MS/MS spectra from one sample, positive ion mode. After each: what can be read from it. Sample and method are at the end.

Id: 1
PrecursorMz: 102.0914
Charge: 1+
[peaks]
Peak: 55.021, Intensity: 311
Peak: 57.898, Intensity: 352
Peak: 58.065, Intensity: 689 (C3H8N+)
Peak: 60.045, Intensity: 10000 (C2H6NO+)
Peak: 60.926, Intensity: 358
Peak: 84.081, Intensity: 504 (C5H10N+)
Peak: 102.092, Intensity: 811 (C5H12NO+ precursor)
Annotation: Composition C5H12NO+; not identified further. May be an in-source fragment. Confidence 1.00. tR 3.5 min. Energy setting: 35.

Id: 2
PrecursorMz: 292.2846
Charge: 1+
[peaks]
Peak: 57.070, Intensity: 4395 (C4H9+)
Peak: 59.050, Intensity: 10000 (C3H7O+)
Peak: 69.070, Intensity: 342
Peak: 71.086, Intensity: 4626 (C5H11+)
Peak: 83.086, Intensity: 365
Peak: 85.102, Intensity: 3918 (C6H13+)
Peak: 117.092, Intensity: 1274 (C6H13O2+)
Peak: 135.102, Intensity: 663 (C6H15O3+)
Peak: 159.028, Intensity: 1527
Peak: 160.032, Intensity: 1249
Annotation: C16H38NO3+; most likely C16H34O3 as [M+NH4]+. No structure assigned. Confidence 0.95. tR 3.5 min. Energy setting: 35.

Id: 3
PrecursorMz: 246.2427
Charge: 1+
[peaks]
Peak: 53.043, Intensity: 646
Peak: 55.054, Intensity: 2566 (C4H7+)
Peak: 62.060, Intensity: 906 (C2H8NO+)
Peak: 69.070, Intensity: 3313 (C5H9+)
Peak: 71.072, Intensity: 706
Peak: 74.060, Intensity: 1912 (C3H8NO+)
Peak: 83.086, Intensity: 920 (C6H11+)
Peak: 121.098, Intensity: 667
Peak: 158.105, Intensity: 675
Peak: 207.081, Intensity: 743
Peak: 228.233, Intensity: 10000 (C14H30NO+)
Peak: 246.244, Intensity: 9536 (C14H32NO2+ precursor)
Annotation: C14H32NO2+; most likely C14H31NO2 as [M+H]+. No structure assigned. Confidence 0.98. tR 3.5 min. Energy setting: 35.
Chance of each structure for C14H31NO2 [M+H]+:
12-(2-hydroxyethylamino)dodecan-1-ol, OCCCCCCCCCCCCNCCO 0.30
1-(2-hydroxyethylamino)dodecan-2-ol, CCCCCCCCCCC(O)CNCCO 0.09
not listed 0.61

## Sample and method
Organism or sample type: Vibrio cholerae
MS platform: Thermo Fusion Orbitrap
Strain: N16961 background
Method: hilic pos
Material: bacterial cells
Run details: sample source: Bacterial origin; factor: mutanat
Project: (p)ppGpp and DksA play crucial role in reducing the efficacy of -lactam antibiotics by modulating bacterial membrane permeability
